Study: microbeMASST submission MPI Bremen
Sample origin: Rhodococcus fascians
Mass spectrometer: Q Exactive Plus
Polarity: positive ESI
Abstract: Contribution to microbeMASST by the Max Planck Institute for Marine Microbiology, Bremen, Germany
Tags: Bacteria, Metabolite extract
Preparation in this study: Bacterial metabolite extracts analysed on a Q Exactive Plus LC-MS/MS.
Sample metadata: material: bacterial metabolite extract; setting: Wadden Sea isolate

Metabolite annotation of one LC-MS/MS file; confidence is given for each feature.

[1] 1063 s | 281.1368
- large (>33%): 69.0339 [C4H5O+]	135.0800 [C9H11O+]
- medium (8-33%): 57.0341 [C3H5O+]	83.0495 [C5H7O+]	85.0287 [C4H5O2+]	107.0856 [C8H11+]	111.0439 [C6H7O2+]	129.0539 [C6H9O3+]
- small (<8%): 61.0289 [C2H5O2+]	81.0338 [C5H5O+]	91.0391 [C3H7O3+]	119.0853 [C9H11+]	147.0644 [C6H11O4+]
Assignment: Ion formula C15H21O5+; adduct and structure open.
Structure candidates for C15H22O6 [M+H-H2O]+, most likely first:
Cc1ccc(C2OC(CO)C(O)C(C(O)CO)O2)cc1C: 27%
Cc1ccc(C2OCC(O)C(C(O)C(O)CO)O2)cc1C: 9%
Cc1ccc(C2OCC(O)C(C(O)C(O)CO)O2)c(C)c1: 7%
none of these: 57%

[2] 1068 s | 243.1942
- large (>33%): 81.0701 [C6H9+]	83.0857 [C6H11+]	95.0856 [C7H11+]	97.1013 [C7H13+]	109.1011 [C8H13+]	123.1166	189.1634 [C14H21+ (3 H2O lost)]	243.1953 [C14H27O3+ precursor]
- medium (8-33%): 69.0705	107.0858 [C8H11+]	111.0800 [C7H11O+]	133.1007 [C10H13+]	149.1317 [C11H17+ (C3H10O3 lost)]	179.1790 [C13H23+ (CH2O2 + H2O lost)]	197.1893 [C13H25O+ (CH2O2 lost)]
- small (<8%): 55.0548	67.0546	71.0495	93.0701 [C7H9+]	111.1167 [C8H15+]	115.1115 [C7H15O+]	121.1007 [C9H13+]	125.0952 [C8H13O+]	147.1161 [C11H15+ (C3H12O3 lost)]	202.1083	225.1842 [C14H25O2+ (H2O lost)]
Assignment: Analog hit: Brassylic acid | O=C(O)CCCCCCCCCCCC(=O)O | [M+H-H2O]+ | delta +16.0313 | +CH4. Ion formula C14H27O3+. The link is tentative.

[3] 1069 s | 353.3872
- large (>33%): 86.0967 [C5H12N+]	336.3614 [C23H46N+ (NH3 lost)]
- medium (8-33%): 353.3867 [C23H49N2+ precursor]
Assignment: Ion formula C23H49N2+; adduct and structure open.
Structure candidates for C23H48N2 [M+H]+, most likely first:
N'-[(Z)-octadec-9-enyl]pentane-1,5-diamine, CCCCCCCCC=CCCCCCCCCNCCCCCN: 34%
2-ethyl-N'-octadec-9-enylpropane-1,3-diamine, CCCCCCCCC=CCCCCCCCCNCC(CC)CN: 3%
none of these: 63%

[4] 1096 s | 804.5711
- large (>33%): 104.0707 [C4H10NO2+]	603.5312 [C39H71O4+]
- medium (8-33%): 69.0702 [C5H9+]	81.0702 [C6H9+]	83.0857 [C6H11+]	95.0856 [C7H11+]	97.1012 [C7H13+]	109.1010 [C8H13+]	265.2512 [C18H33O+]
- small (<8%): 57.0707 [C4H9+]	67.9069	73.0150	135.1165 [C10H15+]	149.1313 [C11H17+]	183.9765	184.0725 [C5H15NO4P+]
Assignment: Likely formula C43H82NO10P ([M+H]+, ion C43H83NO10P+).
Structure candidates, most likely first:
CCCCCCCCC=CCCCCCCCC(=O)OCC(COP(=O)(O)OCC(N)(CO)CO)OC(=O)CCCCCCCC=CCCCCCCCC as [M+H]+: 30%
CCCCCCCCC=CCCCCCCCC(=O)OCC(COP(=O)(O)OCC(C)C(=O)O)OC(=O)CCCCCCCC=CCCCCCCCC as [M+NH4]+: 5%
none of these: 65%

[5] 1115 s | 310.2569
- large (>33%): 59.0497 [C3H7O+]	103.0753 [C5H11O2+]
- medium (8-33%): 87.0441 [C4H7O2+]	131.1055 [C7H15O2+]
- small (<8%): 67.9091
Assignment: Likely formula C15H32O5 ([M+NH4]+, ion C15H36NO5+).
Structure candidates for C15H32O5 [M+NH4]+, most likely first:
CCCCOCCOCCOCOCCOCCCC (in silico): 19%
none of these: 81%

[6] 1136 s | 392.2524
- large (>33%): 57.0704 [C4H9+]	308.1953 [C16H26N3O3+ (C5H8O lost)]	374.2422 [C21H32N3O3+ (H2O lost)]
- medium (8-33%): 149.0224 [C8H5O3+]	207.1119 [C11H15N2O2+]	392.2509 [C21H34N3O4+ precursor]
Assignment: Ion formula probably C21H34N3O4+.

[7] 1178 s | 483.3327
- large (>33%): 57.0704 [C4H9+]	71.0858 [C5H11+]	89.0598	121.0314 [C4H9O2S+]	165.0573 [C6H13O3S+]	277.1818 [C14H29O3S+]
- medium (8-33%): 93.0005 [C2H5O2S+]	101.0961 [C6H13O+]	145.1216 [C8H17O2+]	183.0677 [C6H15O4S+]	209.0830 [C8H17O4S+]	227.0937 [C8H19O5S+]	271.1194 [C10H23O6S+]	315.1457 [C12H27O7S+]	321.2078 [C16H33O4S+]	339.2187 [C16H35O5S+]	371.2079 [C16H35O7S+]	383.2437	427.2706 [C20H43O7S+ (C4H8 lost)]	483.3327 [C24H51O7S+ precursor]
- small (<8%): 55.0548 [C4H7+]	77.0059 [C2H5OS+]	83.0856 [C6H11+]	133.0853	139.0417 [C4H11O3S+]	233.1561 [C12H25O2S+]	295.1915	365.2345 [C18H37O5S+]
Assignment: Ion formula C24H51O7S+; adduct and structure open. Another ion of the same compound would help confirm this.

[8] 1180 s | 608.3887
- large (>33%): 109.1010 [C8H13+]	467.3652 [C28H52O3P+]
- medium (8-33%): 57.0703 [C4H9+]	67.0546 [C5H7+]	71.0859 [C5H11+]	173.1169 [C9H17O3+]	184.0732 [C5H15NO4P+]
- small (<8%): 81.0703 [C6H9+]	83.0859 [C6H11+]	85.1014 [C6H13+]	95.0853 [C7H11+]	97.1007 [C7H13+]	123.1168	155.1057 [C9H15O2+]	180.1385 [C11H18NO+]	229.1429 [C12H21O4+]	239.2355 [C16H31O+]	398.8882	514.3725	556.0360	600.6392
Assignment: Ion formula C30H59NO9P+; adduct and structure open.

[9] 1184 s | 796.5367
- large (>33%): 57.0704 [C4H9+]	89.0599 [C4H9O2+]	133.0854 [C6H13O3+]	233.1891 [C16H25O+]
- medium (8-33%): 87.0442 [C4H7O2+]	121.0645 [C8H9O+]	147.0800 [C10H11O+]	165.0905 [C10H13O2+]	177.1119 [C8H17O4+]	184.0727 [C9H12O4+•]	277.2150 [C18H29O2+]
- small (<8%): 131.0698 [C6H11O3+]	149.0953 [C10H13O+]
Assignment: Likely formula C40H74O14 ([M+NH4]+, ion C40H78NO14+). Likely class: Benzene and substituted derivatives.
Structure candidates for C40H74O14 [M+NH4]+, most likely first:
Triton X-100.13, CC(C)(C)CC(C)(C)c1ccc(OCCOCCOCCOCCOCCOCCOCCOCCOCCOCCOCCOCCOCCO)cc1: 48%
CCCCCCCCc1ccc(OCCOCCOCCOCCOCCOCCOCCOCCOCCOCCOCCOCCOCCO)cc1: 15%
none of these: 37%

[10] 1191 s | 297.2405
- large (>33%): 109.1010 [C8H13+]	137.0957 [C9H13O+]	279.2307 [C18H31O2+ (H2O lost)]
- medium (8-33%): 69.0701 [C5H9+]	81.0701 [C6H9+]	95.0857 [C7H11+]	111.1165 [C8H15+]	121.1011 [C9H13+]	123.1170	139.1113 [C9H15O+]	149.1319 [C11H17+]	151.1476 [C11H19+]	203.1778	233.2251 [C17H29+ (CH2O2 + H2O lost)]	261.2188
- small (<8%): 59.0497 [C3H7O+]	72.8884	83.0858 [C6H11+]	92.0311	97.1014 [C7H13+]	107.0857 [C8H11+]	111.0805 [C7H11O+]	125.0961 [C8H13O+]	135.1163 [C10H15+]	137.1324 [C10H17+]	167.1425 [C11H19O+]	193.1584 [C13H21O+]	221.1886
Assignment: Ion formula C18H33O3+; adduct and structure open.

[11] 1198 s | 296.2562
- large (>33%): 57.0704 [C4H9+]	71.0860 [C5H11+]	141.1267 [C9H17O+]	183.1370 [C11H19O2+]
- medium (8-33%): 59.0497 [C3H7O+]	67.0546 [C5H7+]	81.0701 [C6H9+]	117.0906 [C6H13O2+]	121.1006 [C9H13+]	123.0800 [C8H11O+]	123.1165	139.1110 [C9H15O+]	169.1581 [C11H21O+]	251.2366 [C17H31O+ (CH3NO lost)]	261.2209 [C18H29O+ (H2O + NH3 lost)]	279.2310 [C18H31O2+ (NH3 lost)]
- small (<8%): 95.0854 [C7H11+]
Assignment: Ion formula C18H34NO2+; adduct and structure open.

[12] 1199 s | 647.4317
- large (>33%): 57.0704 [C4H9+]	89.0598 [C4H9O2+]	133.0853 [C6H13O3+]
- medium (8-33%): 87.0441 [C4H7O2+]	121.0645 [C8H9O+]	147.0797 [C10H11O+]	165.0904 [C10H13O2+]	233.1889 [C16H25O+]	277.2150 [C18H29O2+]
- small (<8%): 149.0960 [C10H13O+]	177.1117 [C8H17O4+]
Assignment: Ion formula C34H63O11+; adduct and structure open.

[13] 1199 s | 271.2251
- large (>33%): 69.0702 [C5H9+]	81.0700 [C6H9+]	83.0858 [C6H11+]	95.0855 [C7H11+]	97.1013 [C7H13+]	109.1009 [C8H13+]	135.1165 [C10H15+]
- medium (8-33%): 57.0704 [C4H9+]	71.0859 [C5H11+]	111.1166 [C8H15+]	121.1007 [C9H13+]	123.1164	137.1318 [C10H17+]	207.2098	217.1936	271.2253 [C16H31O3+ precursor]
- small (<8%): 55.0548 [C4H7+]	74.0472	85.0649	107.0856 [C8H11+]	143.1436	151.1471	235.2047 [C16H27O+ (2 H2O lost)]
Assignment: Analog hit: 8-hydroxy-8-(3-octyloxiran-2-yl)octanoic acid | CCCCCCCCC1OC1C(O)CCCCCCC(=O)O | [M+H]+ | delta -44.0262 | -C2H4O. Formula C16H30O3, [M+H]+. The link is tentative.

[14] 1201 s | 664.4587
- large (>33%): 57.0704 [C4H9+]	89.0598 [C4H9O2+]	133.0854 [C6H13O3+]	233.1889	277.2148 [C18H29O2+]
- medium (8-33%): 87.0442 [C4H7O2+]	121.0644 [C8H9O+]	147.0797 [C10H11O+]	165.0903 [C10H13O2+]	177.1114 [C8H17O4+]
- small (<8%): 131.0698 [C6H11O3+]	209.1163 [C12H17O3+]
Assignment: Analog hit: Nonoxynol-9 | CCCCCCCCCc1ccc(OCCOCCOCCOCCOCCOCCOCCOCCOCCO)cc1 | [M+NH4]+ | delta +30.0106 | +CH2O. That gives C34H62O11 ([M+NH4]+). The formula is firmer than the structure.

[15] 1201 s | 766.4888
- large (>33%): 57.0705 [C4H9+]	87.0441 [C4H7O2+]	89.0597 [C4H9O2+]	103.0389 [C4H7O3+]
- medium (8-33%): 131.0695 [C6H11O3+]	133.0855 [C6H13O3+]	147.0644 [C6H11O4+]	233.1891 [C16H25O+]	277.2152 [C18H29O2+]
- small (<8%): 82.9360	121.0646 [C8H9O+]	149.0956 [C10H13O+]	165.0913 [C10H13O2+]	632.3192
Assignment: Likely formula C38H68O14 ([M+NH4]+, ion C38H72NO14+). Likely class: Benzene and substituted derivatives.
Structure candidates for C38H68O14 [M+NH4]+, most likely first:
CCCCCCCCc1ccc(OCCOCCOCCOCCOCCOCCOCCOCCOCCOCCOCCOCC(=O)O)cc1: 16%
CC(C)(C)CC(C)(C)c1ccc(OCCOCCOCCOCCOCCOCCOCCOCCOCCOCCOCCOCC(=O)O)cc1 (in silico): 16%
none of these: 68%

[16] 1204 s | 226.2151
- large (>33%): 69.0703 [C5H9+]	83.0858 [C6H11+]	97.1012 [C7H13+]	113.9635	135.1162	191.1784 [C14H23+ (H2O + NH3 lost)]	209.1892 [C14H25O+ (NH3 lost)]	226.2154 [C14H28NO+ precursor]
- medium (8-33%): 57.0703 [C4H9+]	67.0545 [C5H7+]	71.0859 [C5H11+]	81.0700 [C6H9+]	95.0855 [C7H11+]	97.0648 [C6H9O+]	100.0759 [C5H10NO+]	107.0855 [C8H11+]	109.1011 [C8H13+]	111.0803 [C7H11O+]	111.1166 [C8H15+]	114.0911 [C6H12NO+]	117.9794	121.1010 [C9H13+]	128.1068 [C7H14NO+ (C7H14 lost)]	140.9950	143.9586	149.1323 [C11H17+ (C3H11NO lost)]	161.9689
- small (<8%): 125.1324 [C9H17+]
Assignment: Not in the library, but it fragments like FA 18:1 amide offset by -56.0626 = -C4H8. Ion C14H28NO+, neutral C14H27NO. Most simply C4H8 fewer (shorter chain), position undetermined. Treat the relationship as a lead only.

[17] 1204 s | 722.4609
- large (>33%): 57.0704 [C4H9+]	87.0442 [C4H7O2+]	89.0596 [C4H9O2+]	103.0390 [C4H7O3+]	104.0705	233.1897 [C16H25O+]
- medium (8-33%): 95.0857 [C7H11+]	121.0646 [C8H9O+]	133.0858 [C6H13O3+]	147.0795 [C10H11O+]	277.2154 [C18H29O2+]	521.4168
- small (<8%): 67.0546 [C5H7+]	67.9037	81.0699 [C6H9+]	97.1015 [C7H13+]	103.0755 [C5H11O2+]	109.1009 [C8H13+]	131.0704 [C6H11O3+]	147.0650 [C6H11O4+]	165.0896	245.1494	257.2794	282.3300	330.9003	402.7195
Assignment: Ion formula C36H68NO13+; adduct and structure open.

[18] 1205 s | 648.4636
- large (>33%): 57.0704 [C4H9+]	89.0598	133.0853	277.2148 [C18H29O2+]
- medium (8-33%): 87.0441 [C4H7O2+]	121.0645 [C8H9O+]	147.0794 [C10H11O+]	165.0901 [C10H13O2+]	177.1113	233.1887 [C16H25O+]
- small (<8%): 66.9324	131.0695 [C6H11O3+]	184.0724	209.1166 [C12H17O3+]	278.2186
Assignment: Likely formula C34H62O10 ([M+NH4]+, ion C34H66NO10+). Likely class: Benzene and substituted derivatives.
Structure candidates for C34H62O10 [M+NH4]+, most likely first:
CCOCCOCCOCCOCCOCCOCCOCCOCCOCCOc1ccc(C(C)(C)CC(C)(C)C)cc1 (in silico): 19%
none of these: 81%

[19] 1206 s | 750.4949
- large (>33%): 87.0441 [C4H7O2+]	103.0389 [C4H7O3+]
- medium (8-33%): 57.0704 [C4H9+]	89.0597 [C4H9O2+]	133.0853 [C6H13O3+]	233.1893 [C16H25O+]	277.2156 [C18H29O2+]
- small (<8%): 67.8999	104.0703	121.0649 [C8H9O+]	131.0695 [C6H11O3+]	147.0638	184.0742	281.9803
Assignment: Likely formula C38H68O13 ([M+NH4]+, ion C38H72NO13+).

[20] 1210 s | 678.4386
- large (>33%): 57.0704 [C4H9+]	87.0442 [C4H7O2+]	103.0389 [C4H7O3+]	277.2151 [C18H29O2+]
- medium (8-33%): 89.0599 [C4H9O2+]	121.0647 [C8H9O+]	131.0700 [C6H11O3+]	133.0855 [C6H13O3+]	147.0648 [C6H11O4+]	147.0798 [C10H11O+]	165.0904 [C10H13O2+]	184.0723 [C9H12O4+•]	233.1887 [C16H25O+]	537.4805
- small (<8%): 175.0960 [C8H15O4+]
Assignment: Likely formula C34H60O12 ([M+NH4]+, ion C34H64NO12+).
Structure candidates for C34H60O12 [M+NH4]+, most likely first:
CC(C)(C)CC(C)(C)c1ccc(OCCOCCOCCOCCOCCOCCOCCOCCOCCOCC(=O)O)cc1 (in silico): 13%
CCCCCCCCc1ccc(OCCOCCOCCOCCOCCOCCOCCOCCOCCOCC(=O)O)cc1: 9%
none of these: 78%

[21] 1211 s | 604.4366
- large (>33%): 57.0704 [C4H9+]	89.0598	133.0854	277.2149 [C18H29O2+]
- medium (8-33%): 87.0441 [C4H7O2+]	95.0855 [C7H11+]	121.0645 [C8H9O+]	147.0798 [C10H11O+]	165.0902 [C10H13O2+]	177.1112	233.1889 [C16H25O+]	253.2152 [C16H29O2+]	334.2392
- small (<8%): 67.0547 [C5H7+]	69.0701 [C5H9+]	81.0700 [C6H9+]	83.0856 [C6H11+]	97.1012 [C7H13+]	109.1013 [C8H13+]	124.0058	131.0698 [C6H11O3+]	209.1160 [C12H17O3+]	278.2163	346.2389	586.4470
Assignment: Likely formula C32H58O9 ([M+NH4]+, ion C32H62NO9+).
Structure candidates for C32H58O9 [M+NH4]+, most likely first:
CCOCCOCCOCCOCCOCCOCCOCCOCCOc1ccc(C(C)(C)CC(C)(C)C)cc1 (in silico): 18%
none of these: 82%

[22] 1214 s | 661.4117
- large (>33%): 57.0704 [C4H9+]	87.0442 [C4H7O2+]	89.0597 [C4H9O2+]	103.0390 [C4H7O3+]
- medium (8-33%): 121.0641 [C8H9O+]	131.0696 [C6H11O3+]	133.0852 [C6H13O3+]	211.1327 [C12H19O3+]	233.1896 [C16H25O+]	277.2161 [C18H29O2+]	421.2646	520.4407	574.4385
- small (<8%): 67.0546 [C5H7+]	69.0701 [C5H9+]	121.0858 [C5H13O3+]	147.0650 [C6H11O4+]	165.0906 [C10H13O2+]
Assignment: Likely formula C34H60O12 ([M+H]+, ion C34H61O12+). Likely class: Benzene and substituted derivatives.
Structure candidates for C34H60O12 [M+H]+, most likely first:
CC(C)(C)CC(C)(C)c1ccc(OCCOCCOCCOCCOCCOCCOCCOCCOCCOCC(=O)O)cc1 (in silico): 16%
CCCCCCCCc1ccc(OCCOCCOCCOCCOCCOCCOCCOCCOCCOCC(=O)O)cc1: 15%
none of these: 69%
